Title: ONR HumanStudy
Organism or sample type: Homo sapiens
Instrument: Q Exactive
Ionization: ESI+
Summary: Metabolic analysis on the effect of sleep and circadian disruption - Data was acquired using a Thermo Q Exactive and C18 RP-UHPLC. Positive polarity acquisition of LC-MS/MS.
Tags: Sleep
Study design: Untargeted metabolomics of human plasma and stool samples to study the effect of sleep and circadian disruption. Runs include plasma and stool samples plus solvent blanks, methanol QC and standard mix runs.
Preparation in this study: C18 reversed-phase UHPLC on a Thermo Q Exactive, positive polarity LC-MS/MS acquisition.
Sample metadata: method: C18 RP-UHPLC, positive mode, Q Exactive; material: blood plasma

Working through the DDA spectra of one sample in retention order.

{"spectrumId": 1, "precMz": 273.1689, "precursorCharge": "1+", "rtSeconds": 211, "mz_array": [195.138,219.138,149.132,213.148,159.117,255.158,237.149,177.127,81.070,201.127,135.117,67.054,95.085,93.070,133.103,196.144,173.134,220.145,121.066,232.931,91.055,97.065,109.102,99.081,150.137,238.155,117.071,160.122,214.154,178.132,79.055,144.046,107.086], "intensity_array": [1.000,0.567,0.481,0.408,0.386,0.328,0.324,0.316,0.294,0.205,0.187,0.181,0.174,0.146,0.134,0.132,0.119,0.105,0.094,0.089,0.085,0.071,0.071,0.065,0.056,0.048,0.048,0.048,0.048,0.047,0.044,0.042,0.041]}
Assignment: Ion C14H25O5+, likely [M+H]+ of C14H24O5; structure open.
Ranked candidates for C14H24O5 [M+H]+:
  34% 8-[5-(carboxymethyl)oxolan-2-yl]octanoic acid, O=C(O)CCCCCCCC1CCC(CC(=O)O)O1
  66% none of these
Peak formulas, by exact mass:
  67.054 C5H7+
  79.055 C6H7+
  81.070 C6H9+
  91.055 C7H7+
  93.070 C7H9+
  95.085 C7H11+
  97.065 C6H9O+
  99.081 C6H11O+
  107.086 C8H11+
  109.102 C8H13+
  117.071 C9H9+
  135.117 C10H15+
  149.132 C11H17+
  159.117 C12H15+
  177.127 C12H17O+
  195.138 C12H19O2+
  201.127 C14H17O+
  213.148 C12H21O3+
  219.138 C14H19O2+
  220.145 C14H20O2+•
  237.149 C14H21O3+
  255.158 C14H23O4+

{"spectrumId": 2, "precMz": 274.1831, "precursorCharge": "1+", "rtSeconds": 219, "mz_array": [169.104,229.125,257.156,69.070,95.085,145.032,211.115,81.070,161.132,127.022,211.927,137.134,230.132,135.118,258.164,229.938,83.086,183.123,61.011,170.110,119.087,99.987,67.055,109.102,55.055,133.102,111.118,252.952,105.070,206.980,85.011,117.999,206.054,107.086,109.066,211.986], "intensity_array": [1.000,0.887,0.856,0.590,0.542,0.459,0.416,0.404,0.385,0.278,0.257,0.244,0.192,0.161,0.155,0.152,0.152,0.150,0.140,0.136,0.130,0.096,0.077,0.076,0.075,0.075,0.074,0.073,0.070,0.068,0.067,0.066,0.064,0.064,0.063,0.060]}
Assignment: Ion formula C14H28NO2S+; adduct and structure open.
Peak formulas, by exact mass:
  55.055 C4H7+
  61.011 C2H5S+
  67.055 C5H7+
  69.070 C5H9+
  81.070 C6H9+
  83.086 C6H11+
  85.011 C4H5S+
  95.085 C7H11+
  105.070 C8H9+
  107.086 C8H11+
  109.066 C7H9O+
  111.118 C8H15+
  145.032 C6H9O2S+
  161.132 C12H17+
  169.104 C10H17S+
  211.115 C12H19OS+
  229.125 C12H21O2S+
  257.156 C14H25O2S+

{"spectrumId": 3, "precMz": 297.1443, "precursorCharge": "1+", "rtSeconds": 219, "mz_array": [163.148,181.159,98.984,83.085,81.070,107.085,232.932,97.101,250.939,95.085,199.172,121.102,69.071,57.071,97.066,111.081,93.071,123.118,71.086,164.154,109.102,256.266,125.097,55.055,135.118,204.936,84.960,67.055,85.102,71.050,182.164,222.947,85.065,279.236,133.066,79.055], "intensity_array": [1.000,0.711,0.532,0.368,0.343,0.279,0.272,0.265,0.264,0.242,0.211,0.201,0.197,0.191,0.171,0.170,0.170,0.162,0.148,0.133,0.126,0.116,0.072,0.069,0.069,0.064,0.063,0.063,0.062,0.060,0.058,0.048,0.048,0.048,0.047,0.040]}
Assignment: Ion C12H26O6P+, likely [M+H]+ of C12H25O6P; structure open.
Ranked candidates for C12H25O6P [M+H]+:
  45% 12-phosphonooxydodecanoic acid, O=C(O)CCCCCCCCCCCOP(=O)(O)O
  55% none of these
Peak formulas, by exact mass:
  55.055 C4H7+
  57.071 C4H9+
  67.055 C5H7+
  69.071 C5H9+
  71.050 C4H7O+
  71.086 C5H11+
  79.055 C6H7+
  81.070 C6H9+
  83.085 C6H11+
  85.065 C5H9O+
  85.102 C6H13+
  93.071 C7H9+
  95.085 C7H11+
  97.066 C6H9O+
  97.101 C7H13+
  98.984 H4O4P+
  107.085 C8H11+
  133.066 C9H9O+
  163.148 C12H19+

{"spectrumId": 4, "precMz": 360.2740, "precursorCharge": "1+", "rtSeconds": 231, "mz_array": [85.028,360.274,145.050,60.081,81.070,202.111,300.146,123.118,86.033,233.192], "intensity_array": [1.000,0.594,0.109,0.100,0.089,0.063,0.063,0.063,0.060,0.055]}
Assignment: [M+H]+ of CAR 12:0;O, C19H37NO5 (rule-based lipid annotation).
Peak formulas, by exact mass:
  60.081 C3H10N+
  81.070 C6H9+
  85.028 C4H5O2+
  145.050 C6H9O4+
  360.274 precursor

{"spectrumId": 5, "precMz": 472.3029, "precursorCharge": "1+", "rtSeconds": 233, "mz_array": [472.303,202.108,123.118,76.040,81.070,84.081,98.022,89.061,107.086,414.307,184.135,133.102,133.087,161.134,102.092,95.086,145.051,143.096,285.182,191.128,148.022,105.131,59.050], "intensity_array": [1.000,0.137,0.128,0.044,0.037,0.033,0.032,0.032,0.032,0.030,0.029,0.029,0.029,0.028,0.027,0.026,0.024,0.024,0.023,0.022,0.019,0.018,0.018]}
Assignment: Glycoursodeoxycholic acid, CC(CCC(=O)NCC(=O)O)C1CCC2C3C(O)CC4CC(O)CCC4(C)C3CCC12C or a close isomer (C26H43NO5, [M+Na]+). Likely class: Steroids and steroid derivatives. This ion alone may not settle the call.
Peak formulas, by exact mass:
  59.050 C3H7O+
  76.040 C2H6NO2+
  81.070 C6H9+
  84.081 C5H10N+
  95.086 C7H11+
  98.022 C2H5NNaO2+
  102.092 C5H12NO+
  107.086 C8H11+
  148.022 C2H7NNaO5+
  191.128 C9H19O4+
  202.108 C9H16NO4+
  285.182 C17H26NaO2+
  472.303 precursor

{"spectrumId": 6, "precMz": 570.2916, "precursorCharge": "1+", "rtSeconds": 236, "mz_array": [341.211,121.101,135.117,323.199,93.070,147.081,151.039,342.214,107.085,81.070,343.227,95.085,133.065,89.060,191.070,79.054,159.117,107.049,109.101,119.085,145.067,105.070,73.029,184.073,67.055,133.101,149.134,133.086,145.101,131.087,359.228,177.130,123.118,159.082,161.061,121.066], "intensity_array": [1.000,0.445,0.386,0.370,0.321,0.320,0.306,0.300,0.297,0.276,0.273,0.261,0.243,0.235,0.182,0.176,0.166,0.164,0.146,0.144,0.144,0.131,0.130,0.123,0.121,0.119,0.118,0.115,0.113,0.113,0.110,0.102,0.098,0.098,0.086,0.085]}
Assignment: Ion C28H44NO11+, likely [M+NH4]+ of C28H40O11; structure open.
Peak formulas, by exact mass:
  67.055 C5H7+
  73.029 C3H5O2+
  79.054 C6H7+
  81.070 C6H9+
  89.060 C4H9O2+
  93.070 C7H9+
  95.085 C7H11+
  105.070 C8H9+
  107.049 C7H7O+
  107.085 C8H11+
  109.101 C8H13+
  119.085 C9H11+
  121.101 C9H13+
  133.065 C9H9O+
  133.086 C6H13O3+
  133.101 C10H13+
  135.117 C10H15+
  145.101 C11H13+
  147.081 C10H11O+
  151.039 C8H7O3+
  159.117 C12H15+
  184.073 C9H12O4+•
  191.070 C11H11O3+
  341.211 C22H29O3+
  343.227 C22H31O3+

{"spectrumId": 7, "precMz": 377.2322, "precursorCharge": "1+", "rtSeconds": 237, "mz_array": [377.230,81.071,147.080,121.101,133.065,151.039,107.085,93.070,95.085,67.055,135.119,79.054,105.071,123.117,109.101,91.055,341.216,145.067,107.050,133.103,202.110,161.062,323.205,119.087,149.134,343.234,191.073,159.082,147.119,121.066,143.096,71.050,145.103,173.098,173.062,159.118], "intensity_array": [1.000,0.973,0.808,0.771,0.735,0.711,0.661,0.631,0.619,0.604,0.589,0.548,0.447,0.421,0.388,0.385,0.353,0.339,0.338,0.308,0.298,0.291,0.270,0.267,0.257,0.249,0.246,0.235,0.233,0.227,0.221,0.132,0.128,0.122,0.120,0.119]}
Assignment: Ion formula C22H33O5+; adduct and structure open.
Peak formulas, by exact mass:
  67.055 C5H7+
  71.050 C4H7O+
  79.054 C6H7+
  81.071 C6H9+
  91.055 C7H7+
  93.070 C7H9+
  95.085 C7H11+
  107.085 C8H11+
  109.101 C8H13+
  121.101 C9H13+
  123.117 C9H15+
  133.065 C9H9O+
  147.080 C10H11O+
  151.039 C8H7O3+
  159.118 C12H15+
  377.230 precursor

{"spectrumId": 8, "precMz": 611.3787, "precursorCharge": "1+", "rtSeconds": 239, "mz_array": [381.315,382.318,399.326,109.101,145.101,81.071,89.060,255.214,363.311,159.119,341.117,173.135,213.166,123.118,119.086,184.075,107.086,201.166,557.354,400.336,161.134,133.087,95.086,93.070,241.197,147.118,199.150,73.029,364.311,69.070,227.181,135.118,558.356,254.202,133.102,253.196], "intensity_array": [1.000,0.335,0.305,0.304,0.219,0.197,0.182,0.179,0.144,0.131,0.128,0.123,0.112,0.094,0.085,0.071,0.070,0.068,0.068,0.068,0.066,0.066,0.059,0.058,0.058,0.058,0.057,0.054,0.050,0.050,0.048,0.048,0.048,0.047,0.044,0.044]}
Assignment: Ion formula C33H55O10+; adduct and structure open. Likely class: Steroids and steroid derivatives.
Peak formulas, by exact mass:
  69.070 C5H9+
  73.029 C3H5O2+
  81.071 C6H9+
  89.060 C4H9O2+
  93.070 C7H9+
  95.086 C7H11+
  107.086 C8H11+
  109.101 C8H13+
  119.086 C9H11+
  123.118 C9H15+
  145.101 C11H13+
  253.196 C19H25+
  363.311 C20H43O5+
  381.315 C27H41O+
  399.326 C27H43O2+

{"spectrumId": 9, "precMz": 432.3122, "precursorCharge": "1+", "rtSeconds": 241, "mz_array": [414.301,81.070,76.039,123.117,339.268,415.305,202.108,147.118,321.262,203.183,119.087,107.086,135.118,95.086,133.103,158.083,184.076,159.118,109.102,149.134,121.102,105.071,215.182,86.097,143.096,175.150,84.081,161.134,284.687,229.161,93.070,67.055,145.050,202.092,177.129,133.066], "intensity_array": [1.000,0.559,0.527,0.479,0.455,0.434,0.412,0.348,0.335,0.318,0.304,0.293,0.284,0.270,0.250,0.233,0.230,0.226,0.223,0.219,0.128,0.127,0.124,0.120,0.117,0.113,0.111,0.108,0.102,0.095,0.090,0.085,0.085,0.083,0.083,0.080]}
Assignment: Ion formula C26H42NO4+; adduct and structure open.
Peak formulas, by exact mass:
  67.055 C5H7+
  76.039 C2H6NO2+
  81.070 C6H9+
  84.081 C5H10N+
  86.097 C5H12N+
  93.070 C7H9+
  95.086 C7H11+
  105.071 C8H9+
  107.086 C8H11+
  121.102 C9H13+
  123.117 C9H15+
  145.050 C6H9O4+
  184.076 C12H10NO+
  202.108 C9H16NO4+
  339.268 C24H35O+
  414.301 C26H40NO3+

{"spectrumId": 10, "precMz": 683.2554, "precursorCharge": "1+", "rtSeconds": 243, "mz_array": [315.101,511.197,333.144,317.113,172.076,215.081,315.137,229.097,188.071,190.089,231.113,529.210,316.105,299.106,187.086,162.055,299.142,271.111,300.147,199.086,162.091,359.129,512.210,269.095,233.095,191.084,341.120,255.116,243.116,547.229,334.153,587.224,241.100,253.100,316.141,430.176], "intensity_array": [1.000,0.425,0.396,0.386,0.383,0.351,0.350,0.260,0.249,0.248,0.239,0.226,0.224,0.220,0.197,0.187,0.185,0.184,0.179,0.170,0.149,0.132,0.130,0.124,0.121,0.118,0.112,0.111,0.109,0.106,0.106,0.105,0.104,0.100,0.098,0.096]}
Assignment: Precursor ion composition C24H47N2O18S+; no structure assigned.
Peak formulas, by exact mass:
  162.055 C9H8NO2+
  162.091 C10H12NO+
  172.076 C11H10NO+
  187.086 C11H11N2O+
  188.071 C11H10NO2+
  190.089 C8H16NO2S+
  199.086 C12H11N2O+
  215.081 C12H11N2O2+
  229.097 C13H13N2O2+
  231.113 C13H15N2O2+
  300.147 C11H26NO6S+
  317.113 C16H17N2O5+
  334.153 C17H22N2O5+•
  430.176 C16H32NO10S+
  511.197 C16H35N2O16+
  512.210 C21H36O14+•

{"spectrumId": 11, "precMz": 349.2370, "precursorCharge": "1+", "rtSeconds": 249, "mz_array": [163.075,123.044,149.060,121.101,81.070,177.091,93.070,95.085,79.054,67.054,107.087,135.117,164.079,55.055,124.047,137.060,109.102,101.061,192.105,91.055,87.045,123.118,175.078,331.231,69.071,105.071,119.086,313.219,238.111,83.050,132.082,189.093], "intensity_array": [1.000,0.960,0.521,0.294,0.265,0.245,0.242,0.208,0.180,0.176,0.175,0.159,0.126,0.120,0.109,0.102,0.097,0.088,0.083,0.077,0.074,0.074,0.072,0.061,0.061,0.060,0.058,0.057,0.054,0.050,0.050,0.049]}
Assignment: Ion formula C21H33O4+; adduct and structure open.
Peak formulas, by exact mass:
  55.055 C4H7+
  67.054 C5H7+
  69.071 C5H9+
  79.054 C6H7+
  81.070 C6H9+
  83.050 C5H7O+
  87.045 C4H7O2+
  91.055 C7H7+
  93.070 C7H9+
  95.085 C7H11+
  101.061 C5H9O2+
  119.086 C9H11+
  121.101 C9H13+
  123.044 C7H7O2+
  135.117 C10H15+
  137.060 C8H9O2+
  149.060 C9H9O2+
  163.075 C10H11O2+
  177.091 C11H13O2+

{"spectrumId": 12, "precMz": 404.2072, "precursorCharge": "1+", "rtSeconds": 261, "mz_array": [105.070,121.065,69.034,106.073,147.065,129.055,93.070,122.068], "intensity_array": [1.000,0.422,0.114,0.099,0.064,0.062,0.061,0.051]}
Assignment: Ion C22H30NO6+, likely [M+NH4]+ of C22H26O6; structure open.
Ranked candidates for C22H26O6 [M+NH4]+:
  47% Cc1ccc(C2OC3COC(c4ccc(C)cc4)OC3C(C(O)CO)O2)cc1
  9% Cc1ccc(C2OCC(C(O)C(O)C3COC(c4ccc(C)cc4)O3)O2)cc1
  4% Cc1ccccc1C1OC2COC(c3ccccc3C)OC2C(C(O)CO)O1
  3% Cc1ccc(C2OCC(C3OC(c4ccc(C)cc4)OC3C(O)CO)O2)cc1
  37% none of these
Peak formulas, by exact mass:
  69.034 C4H5O+
  93.070 C7H9+
  105.070 C8H9+
  121.065 C8H9O+
  129.055 C6H9O3+
  147.065 C6H11O4+

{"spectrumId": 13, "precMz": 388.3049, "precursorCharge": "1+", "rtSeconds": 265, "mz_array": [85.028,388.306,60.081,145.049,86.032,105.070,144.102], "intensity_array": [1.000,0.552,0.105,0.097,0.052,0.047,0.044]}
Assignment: Lipid: CAR 14:0;O (C21H41NO5, [M+H]+). Only the carbons, unsaturation and extra oxygens of the chain are known.
Peak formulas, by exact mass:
  60.081 C3H10N+
  85.028 C4H5O2+
  105.070 C8H9+
  144.102 C7H14NO2+
  145.049 C6H9O4+
  388.306 precursor

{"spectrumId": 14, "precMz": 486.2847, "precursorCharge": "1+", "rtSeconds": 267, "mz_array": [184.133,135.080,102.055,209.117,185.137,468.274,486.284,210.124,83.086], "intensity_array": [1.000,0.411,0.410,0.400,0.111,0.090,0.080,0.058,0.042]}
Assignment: Ion formula probably C28H40NO6+.
Peak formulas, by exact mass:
  83.086 C6H11+
  102.055 C4H8NO2+
  135.080 C9H11O+
  184.133 C10H18NO2+
  209.117 C12H17O3+
  468.274 C28H38NO5+
  486.284 precursor

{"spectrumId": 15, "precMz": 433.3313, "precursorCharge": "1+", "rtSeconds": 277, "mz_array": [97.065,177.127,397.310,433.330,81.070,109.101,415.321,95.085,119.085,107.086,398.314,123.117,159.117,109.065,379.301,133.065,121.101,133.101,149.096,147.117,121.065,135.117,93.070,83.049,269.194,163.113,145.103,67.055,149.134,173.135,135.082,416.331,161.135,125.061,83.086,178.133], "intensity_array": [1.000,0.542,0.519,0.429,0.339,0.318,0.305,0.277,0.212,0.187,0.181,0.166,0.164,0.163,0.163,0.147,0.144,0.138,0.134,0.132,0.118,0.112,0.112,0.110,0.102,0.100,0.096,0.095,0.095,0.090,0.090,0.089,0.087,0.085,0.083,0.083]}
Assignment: Ion formula C27H45O4+; adduct and structure open. Likely class: Steroids and steroid derivatives.
Peak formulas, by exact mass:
  67.055 C5H7+
  81.070 C6H9+
  83.049 C5H7O+
  83.086 C6H11+
  93.070 C7H9+
  95.085 C7H11+
  97.065 C6H9O+
  107.086 C8H11+
  109.065 C7H9O+
  109.101 C8H13+
  119.085 C9H11+
  121.065 C8H9O+
  121.101 C9H13+
  123.117 C9H15+
  133.065 C9H9O+
  133.101 C10H13+
  135.117 C10H15+
  147.117 C11H15+
  149.096 C10H13O+
  159.117 C12H15+
  177.127 C12H17O+
  379.301 C27H39O+
  397.310 C27H41O2+
  415.321 C27H43O3+
  433.330 precursor

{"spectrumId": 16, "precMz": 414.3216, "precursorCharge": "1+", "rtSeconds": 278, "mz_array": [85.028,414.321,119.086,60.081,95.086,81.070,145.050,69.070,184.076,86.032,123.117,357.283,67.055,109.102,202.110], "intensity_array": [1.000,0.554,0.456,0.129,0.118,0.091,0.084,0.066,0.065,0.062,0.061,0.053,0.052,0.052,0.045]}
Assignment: Lipid: CAR 16:1;O (C23H43NO5, [M+H]+).
Peak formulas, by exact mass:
  60.081 C3H10N+
  67.055 C5H7+
  69.070 C5H9+
  81.070 C6H9+
  85.028 C4H5O2+
  95.086 C7H11+
  119.086 C9H11+
  123.117 C9H15+
  145.050 C6H9O4+
  414.321 precursor

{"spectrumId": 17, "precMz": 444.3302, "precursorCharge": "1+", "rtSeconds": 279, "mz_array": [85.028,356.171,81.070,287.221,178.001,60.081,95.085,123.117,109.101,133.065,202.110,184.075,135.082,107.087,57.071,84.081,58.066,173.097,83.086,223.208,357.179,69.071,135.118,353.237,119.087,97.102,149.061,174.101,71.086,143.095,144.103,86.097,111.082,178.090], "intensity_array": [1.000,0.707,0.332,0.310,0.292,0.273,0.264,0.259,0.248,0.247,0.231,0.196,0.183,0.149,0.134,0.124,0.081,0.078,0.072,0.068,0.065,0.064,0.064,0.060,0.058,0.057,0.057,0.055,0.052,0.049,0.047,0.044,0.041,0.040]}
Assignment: [M+H]+ of CAR 17:1;O2, C24H45NO6 (rule-based lipid annotation). The places of the oxygens and of any double bond are not determined.
Peak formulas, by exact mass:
  57.071 C4H9+
  58.066 C3H8N+
  60.081 C3H10N+
  69.071 C5H9+
  71.086 C5H11+
  81.070 C6H9+
  83.086 C6H11+
  84.081 C5H10N+
  85.028 C4H5O2+
  86.097 C5H12N+
  95.085 C7H11+
  97.102 C7H13+
  109.101 C8H13+
  123.117 C9H15+
  133.065 C9H9O+
  184.075 C12H10NO+
  287.221 C16H31O4+

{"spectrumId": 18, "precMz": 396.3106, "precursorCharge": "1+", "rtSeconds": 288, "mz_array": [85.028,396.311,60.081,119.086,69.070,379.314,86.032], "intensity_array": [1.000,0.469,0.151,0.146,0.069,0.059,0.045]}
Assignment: Ion formula C23H42NO4+; adduct and structure open. Likely class: Fatty Acyls.
Peak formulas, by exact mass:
  60.081 C3H10N+
  69.070 C5H9+
  85.028 C4H5O2+
  119.086 C9H11+
  396.311 precursor
